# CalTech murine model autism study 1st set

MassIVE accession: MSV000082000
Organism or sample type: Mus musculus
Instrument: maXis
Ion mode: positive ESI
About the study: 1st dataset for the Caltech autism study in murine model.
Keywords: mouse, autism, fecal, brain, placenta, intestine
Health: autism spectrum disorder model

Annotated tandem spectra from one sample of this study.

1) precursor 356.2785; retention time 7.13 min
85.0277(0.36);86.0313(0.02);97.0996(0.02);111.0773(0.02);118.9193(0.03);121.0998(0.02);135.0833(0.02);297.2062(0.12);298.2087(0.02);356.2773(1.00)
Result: Lipid: CAR 13:1 (C20H37NO4, [M+H]+).
Peak assignments: m/z 85.0277 C4H5O2+; m/z 97.0996 C7H13+; m/z 121.0998 C9H13+; m/z 297.2062 C17H29O4+ (C3H9N lost); m/z 356.2773 precursor

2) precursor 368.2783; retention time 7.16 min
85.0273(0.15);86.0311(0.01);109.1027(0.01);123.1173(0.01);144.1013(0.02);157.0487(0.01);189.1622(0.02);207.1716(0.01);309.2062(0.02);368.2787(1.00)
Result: Level 3: CAR 14:2 | C21H37NO4 | [M+H]+. The chain is known only by its carbons and double bonds.
Peak assignments: m/z 85.0273 C4H5O2+; m/z 123.1173 C9H15+; m/z 144.1013 C7H14NO2+; m/z 157.0487 C7H9O4+; m/z 189.1622 C14H21+ (C7H17NO4 lost); m/z 207.1716 C14H23O+ (C7H15NO3 lost); m/z 309.2062 C18H29O4+ (C3H9N lost); m/z 368.2787 precursor

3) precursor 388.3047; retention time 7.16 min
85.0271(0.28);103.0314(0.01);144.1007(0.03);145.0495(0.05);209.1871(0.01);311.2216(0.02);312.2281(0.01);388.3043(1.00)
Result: Lipid: CAR 14:0;O (C21H41NO5, [M+H]+). The places of the oxygens and of any double bond are not determined.
Peak assignments: m/z 85.0271 C4H5O2+; m/z 144.1007 C7H14NO2+; m/z 145.0495 C6H9O4+; m/z 209.1871 C14H25O+ (C7H17NO4 lost); m/z 311.2216 C18H31O4+ (C3H11NO lost); m/z 388.3043 precursor

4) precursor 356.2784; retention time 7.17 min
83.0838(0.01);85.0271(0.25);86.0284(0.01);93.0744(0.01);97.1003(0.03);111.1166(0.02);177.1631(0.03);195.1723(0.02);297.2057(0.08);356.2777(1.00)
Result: Composition C20H38NO4+; not identified further.
Peak assignments: m/z 83.0838 C6H11+; m/z 85.0271 C4H5O2+; m/z 97.1003 C7H13+; m/z 111.1166 C8H15+; m/z 177.1631 C13H21+ (C7H17NO4 lost); m/z 195.1723 C13H23O+ (C7H15NO3 lost); m/z 297.2057 C17H29O4+ (C3H9N lost); m/z 356.2777 precursor

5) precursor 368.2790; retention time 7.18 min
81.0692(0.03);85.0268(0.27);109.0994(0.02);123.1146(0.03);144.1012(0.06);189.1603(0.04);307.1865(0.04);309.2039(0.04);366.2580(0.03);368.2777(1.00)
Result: acylcarnitine; CAR 14:2; C21H37NO4; [M+H]+. Double-bond position and branching are not determined.
Peak assignments: m/z 81.0692 C6H9+; m/z 85.0268 C4H5O2+; m/z 109.0994 C8H13+; m/z 123.1146 C9H15+; m/z 144.1012 C7H14NO2+; m/z 309.2039 C18H29O4+ (C3H9N lost); m/z 368.2777 precursor

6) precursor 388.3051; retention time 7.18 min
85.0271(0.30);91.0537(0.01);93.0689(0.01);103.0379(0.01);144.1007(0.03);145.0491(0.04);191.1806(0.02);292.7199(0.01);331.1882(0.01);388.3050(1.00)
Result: Fragments are those of a acylcarnitine. Mass fits CAR 14:0;O, C21H41NO5, as [M+H]+.
Peak assignments: m/z 85.0271 C4H5O2+; m/z 144.1007 C7H14NO2+; m/z 145.0491 C6H9O4+; m/z 388.3050 precursor

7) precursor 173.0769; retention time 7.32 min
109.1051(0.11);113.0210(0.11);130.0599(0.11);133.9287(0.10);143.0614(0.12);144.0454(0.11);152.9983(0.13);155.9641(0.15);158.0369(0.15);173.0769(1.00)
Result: Unassigned.

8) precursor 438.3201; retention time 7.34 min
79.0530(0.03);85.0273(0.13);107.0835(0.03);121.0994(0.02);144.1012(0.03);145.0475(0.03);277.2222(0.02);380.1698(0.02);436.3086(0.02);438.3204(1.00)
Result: Level 3: CAR 18:3;O | C25H43NO5 | [M+H]+. Only the carbons, unsaturation and extra oxygens of the chain are known.
Peak assignments: m/z 79.0530 C6H7+; m/z 85.0273 C4H5O2+; m/z 107.0835 C8H11+; m/z 121.0994 C9H13+; m/z 144.1012 C7H14NO2+; m/z 145.0475 C6H9O4+; m/z 438.3204 precursor

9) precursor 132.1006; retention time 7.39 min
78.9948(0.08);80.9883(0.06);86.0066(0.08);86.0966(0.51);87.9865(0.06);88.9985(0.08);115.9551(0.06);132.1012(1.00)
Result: C6H14NO2+; most likely C6H13NO2 as [M+H]+. No structure assigned.
Peak assignments: m/z 86.0966 C5H12N+ (CH2O2 lost); m/z 132.1012 precursor
Candidates for C6H13NO2 [M+H]+, with the chance of each: Leucine, CC(C)CC(N)C(=O)O (25%); Isoleucine, CCC(C)C(N)C(=O)O (6%); not listed (69%)

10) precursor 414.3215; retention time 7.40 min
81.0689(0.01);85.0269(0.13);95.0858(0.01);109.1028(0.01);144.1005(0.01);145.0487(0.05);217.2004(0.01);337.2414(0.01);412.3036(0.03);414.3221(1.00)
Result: acylcarnitine; CAR 16:1;O; C23H43NO5; [M+H]+. The places of the oxygens and of any double bond are not determined.
Peak assignments: m/z 81.0689 C6H9+; m/z 85.0269 C4H5O2+; m/z 95.0858 C7H11+; m/z 144.1005 C7H14NO2+; m/z 145.0487 C6H9O4+; m/z 414.3221 precursor

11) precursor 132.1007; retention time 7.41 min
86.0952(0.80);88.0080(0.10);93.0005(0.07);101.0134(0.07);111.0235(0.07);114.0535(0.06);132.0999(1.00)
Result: C6H14NO2+; most likely C6H13NO2 as [M+H]+. No structure assigned.
Peak assignments: m/z 86.0952 C5H12N+ (CH2O2 lost); m/z 132.0999 precursor
Candidates for C6H13NO2 [M+H]+, with the chance of each: Isoleucine, CCC(C)C(N)C(=O)O (21%); Leucine, CC(C)CC(N)C(=O)O (5%); not listed (74%)

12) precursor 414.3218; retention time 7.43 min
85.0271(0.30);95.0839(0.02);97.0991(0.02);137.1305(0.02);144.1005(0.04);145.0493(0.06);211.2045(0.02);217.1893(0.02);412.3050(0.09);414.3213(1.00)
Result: Fragments are those of a acylcarnitine. Mass fits CAR 16:1;O, C23H43NO5, as [M+H]+.
Peak assignments: m/z 85.0271 C4H5O2+; m/z 95.0839 C7H11+; m/z 97.0991 C7H13+; m/z 137.1305 C10H17+; m/z 144.1005 C7H14NO2+; m/z 145.0493 C6H9O4+; m/z 211.2045 C14H27O+; m/z 414.3213 precursor

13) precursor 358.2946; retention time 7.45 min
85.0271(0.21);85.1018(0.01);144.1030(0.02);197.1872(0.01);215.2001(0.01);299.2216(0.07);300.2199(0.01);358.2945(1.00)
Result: Composition C20H40NO4+; not identified further.
Peak assignments: m/z 85.0271 C4H5O2+; m/z 197.1872 C13H25O+ (C7H15NO3 lost); m/z 215.2001 C13H27O2+ (C7H13NO2 lost); m/z 299.2216 C17H31O4+ (C3H9N lost); m/z 358.2945 precursor

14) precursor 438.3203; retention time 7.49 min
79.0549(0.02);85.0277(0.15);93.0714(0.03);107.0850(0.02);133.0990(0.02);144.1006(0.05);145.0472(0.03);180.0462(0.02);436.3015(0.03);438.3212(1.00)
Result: acylcarnitine; CAR 18:3;O; C25H43NO5; [M+H]+. Only the carbons, unsaturation and extra oxygens of the chain are known.
Peak assignments: m/z 79.0549 C6H7+; m/z 85.0277 C4H5O2+; m/z 107.0850 C8H11+; m/z 133.0990 C10H13+; m/z 144.1006 C7H14NO2+; m/z 145.0472 C6H9O4+; m/z 438.3212 precursor

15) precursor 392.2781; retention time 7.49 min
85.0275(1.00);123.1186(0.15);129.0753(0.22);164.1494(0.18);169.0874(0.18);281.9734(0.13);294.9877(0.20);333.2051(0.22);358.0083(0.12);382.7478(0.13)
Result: No confident match or formula.

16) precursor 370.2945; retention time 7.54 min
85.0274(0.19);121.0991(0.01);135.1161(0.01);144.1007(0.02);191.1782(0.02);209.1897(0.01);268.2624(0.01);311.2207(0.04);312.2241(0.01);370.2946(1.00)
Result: [M+H]+ of CAR 14:1, C21H39NO4 (rule-based lipid annotation).
Peak assignments: m/z 85.0274 C4H5O2+; m/z 121.0991 C9H13+; m/z 144.1007 C7H14NO2+; m/z 191.1782 C14H23+ (C7H17NO4 lost); m/z 209.1897 C14H25O+ (C7H15NO3 lost); m/z 311.2207 C18H31O4+ (C3H9N lost); m/z 370.2946 precursor

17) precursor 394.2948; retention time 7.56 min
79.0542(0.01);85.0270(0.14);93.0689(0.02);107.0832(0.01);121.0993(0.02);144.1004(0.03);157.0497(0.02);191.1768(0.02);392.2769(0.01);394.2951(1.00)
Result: acylcarnitine; CAR 16:3; C23H39NO4; [M+H]+. Double-bond position and branching are not determined.
Peak assignments: m/z 79.0542 C6H7+; m/z 85.0270 C4H5O2+; m/z 93.0689 C7H9+; m/z 107.0832 C8H11+; m/z 121.0993 C9H13+; m/z 144.1004 C7H14NO2+; m/z 157.0497 C7H9O4+; m/z 191.1768 C14H23+; m/z 394.2951 precursor

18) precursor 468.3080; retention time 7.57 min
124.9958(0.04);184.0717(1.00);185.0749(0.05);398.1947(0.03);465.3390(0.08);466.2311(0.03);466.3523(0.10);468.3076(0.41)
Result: Composition C22H47NO7P+; not identified further. Class: Glycerophospholipids.
Peak assignments: m/z 184.0717 C5H15NO4P+; m/z 468.3076 precursor

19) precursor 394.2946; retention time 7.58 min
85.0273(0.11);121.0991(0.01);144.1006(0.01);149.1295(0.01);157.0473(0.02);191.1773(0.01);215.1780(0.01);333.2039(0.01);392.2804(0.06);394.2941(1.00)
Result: acylcarnitine; CAR 16:3; C23H39NO4; [M+H]+. Double-bond position and branching are not determined.
Peak assignments: m/z 85.0273 C4H5O2+; m/z 121.0991 C9H13+; m/z 144.1006 C7H14NO2+; m/z 157.0473 C7H9O4+; m/z 191.1773 C14H23+; m/z 215.1780 C16H23+ (C7H17NO4 lost); m/z 394.2941 precursor

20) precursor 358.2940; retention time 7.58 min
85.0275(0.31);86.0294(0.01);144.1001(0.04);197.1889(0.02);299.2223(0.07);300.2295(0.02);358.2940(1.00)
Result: acylcarnitine; CAR 13:0; C20H39NO4; [M+H]+. The spectrum gives chain length, not branching or attachment site.
Peak assignments: m/z 85.0275 C4H5O2+; m/z 144.1001 C7H14NO2+; m/z 197.1889 C13H25O+ (C7H15NO3 lost); m/z 358.2940 precursor

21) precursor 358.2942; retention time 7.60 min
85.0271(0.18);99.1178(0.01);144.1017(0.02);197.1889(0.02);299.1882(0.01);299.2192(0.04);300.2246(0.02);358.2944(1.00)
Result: [M+H]+ of CAR 13:0, C20H39NO4 (rule-based lipid annotation). The spectrum gives chain length, not branching or attachment site.
Peak assignments: m/z 85.0271 C4H5O2+; m/z 144.1017 C7H14NO2+; m/z 197.1889 C13H25O+ (C7H15NO3 lost); m/z 299.2192 C17H31O4+ (C3H9N lost); m/z 358.2944 precursor

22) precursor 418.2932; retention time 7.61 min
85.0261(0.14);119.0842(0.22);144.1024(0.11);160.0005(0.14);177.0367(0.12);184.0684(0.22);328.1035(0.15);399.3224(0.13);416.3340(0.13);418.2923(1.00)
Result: Not annotated.

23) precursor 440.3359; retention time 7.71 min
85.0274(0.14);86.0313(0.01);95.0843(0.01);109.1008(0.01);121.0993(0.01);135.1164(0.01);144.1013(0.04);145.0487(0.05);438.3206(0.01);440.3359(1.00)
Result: acylcarnitine; CAR 18:2;O; C25H45NO5; [M+H]+.
Peak assignments: m/z 85.0274 C4H5O2+; m/z 95.0843 C7H11+; m/z 109.1008 C8H13+; m/z 121.0993 C9H13+; m/z 135.1164 C10H15+; m/z 144.1013 C7H14NO2+; m/z 145.0487 C6H9O4+; m/z 440.3359 precursor

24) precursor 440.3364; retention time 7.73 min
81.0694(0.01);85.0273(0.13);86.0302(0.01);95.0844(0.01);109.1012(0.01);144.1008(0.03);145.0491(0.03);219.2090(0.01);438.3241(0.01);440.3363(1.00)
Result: acylcarnitine; CAR 18:2;O; C25H45NO5; [M+H]+. Only the carbons, unsaturation and extra oxygens of the chain are known.
Peak assignments: m/z 81.0694 C6H9+; m/z 85.0273 C4H5O2+; m/z 95.0844 C7H11+; m/z 109.1012 C8H13+; m/z 144.1008 C7H14NO2+; m/z 145.0491 C6H9O4+; m/z 219.2090 C16H27+; m/z 440.3363 precursor

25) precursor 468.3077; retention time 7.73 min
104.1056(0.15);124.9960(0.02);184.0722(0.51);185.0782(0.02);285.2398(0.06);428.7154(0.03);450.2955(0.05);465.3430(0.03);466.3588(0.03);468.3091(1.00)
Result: [M+H]+ of C22H46NO7P. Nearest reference: LPC 14:0; the fit is partial.
Peak assignments: m/z 104.1056 C5H14NO+; m/z 184.0722 C5H15NO4P+; m/z 285.2398 C17H33O3+ (C5H14NO4P lost); m/z 450.2955 C22H45NO6P+ (H2O lost); m/z 468.3091 precursor

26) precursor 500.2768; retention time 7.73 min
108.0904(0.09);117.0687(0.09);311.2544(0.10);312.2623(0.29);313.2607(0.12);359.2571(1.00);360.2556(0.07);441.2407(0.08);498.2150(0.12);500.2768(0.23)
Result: Fragments are those of a lysophosphatidylethanolamine. Mass fits LPE 20:5, C25H42NO7P, as [M+H]+. Double-bond position and branching are not determined.
Peak assignments: m/z 117.0687 C9H9+; m/z 311.2544 C19H35O3+ (C6H8NO4P lost); m/z 359.2571 C23H35O3+ (C2H8NO4P lost); m/z 441.2407 C23H38O6P+ (C2H5NO lost); m/z 500.2768 precursor

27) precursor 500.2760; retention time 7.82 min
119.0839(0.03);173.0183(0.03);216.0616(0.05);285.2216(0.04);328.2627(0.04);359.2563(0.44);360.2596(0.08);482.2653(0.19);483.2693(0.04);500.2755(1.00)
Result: lysophosphatidylethanolamine; LPE 20:5; C25H42NO7P; [M+H]+. Double-bond position and branching are not determined.
Peak assignments: m/z 119.0839 C9H11+; m/z 173.0183 C3H10O6P+; m/z 216.0616 C5H15NO6P+; m/z 285.2216 C20H29O+; m/z 328.2627 C22H34NO+ (C3H9O6P lost); m/z 359.2563 C23H35O3+ (C2H8NO4P lost); m/z 482.2653 C25H41NO6P+ (H2O lost); m/z 500.2755 precursor

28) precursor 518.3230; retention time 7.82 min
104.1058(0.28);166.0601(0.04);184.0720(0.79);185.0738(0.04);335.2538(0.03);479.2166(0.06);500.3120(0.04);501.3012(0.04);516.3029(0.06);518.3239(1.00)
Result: LPC 18:3, C26H48NO7P, [M+H]+; lysophosphatidylcholine by its class-specific fragments.
Peak assignments: m/z 104.1058 C5H14NO+; m/z 166.0601 C5H13NO3P+; m/z 184.0720 C5H15NO4P+; m/z 335.2538 C21H35O3+ (C5H14NO4P lost); m/z 500.3120 C26H47NO6P+ (H2O lost); m/z 518.3239 precursor

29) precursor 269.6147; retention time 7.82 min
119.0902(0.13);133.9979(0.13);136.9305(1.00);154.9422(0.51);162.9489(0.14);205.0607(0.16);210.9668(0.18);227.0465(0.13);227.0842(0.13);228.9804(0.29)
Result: No confident match or formula.

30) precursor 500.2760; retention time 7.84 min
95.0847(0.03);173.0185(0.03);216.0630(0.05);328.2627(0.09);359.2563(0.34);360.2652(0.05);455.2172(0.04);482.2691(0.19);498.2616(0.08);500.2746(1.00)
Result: Composition C25H43NO7P+; not identified further.
Peak assignments: m/z 95.0847 C7H11+; m/z 173.0185 C3H10O6P+; m/z 328.2627 C22H34NO+ (C3H9O6P lost); m/z 359.2563 C23H35O3+ (C2H8NO4P lost); m/z 360.2652 C19H39NO3P+ (C6H4O4 lost); m/z 455.2172 C23H36O7P+ (C2H7N lost); m/z 500.2746 precursor
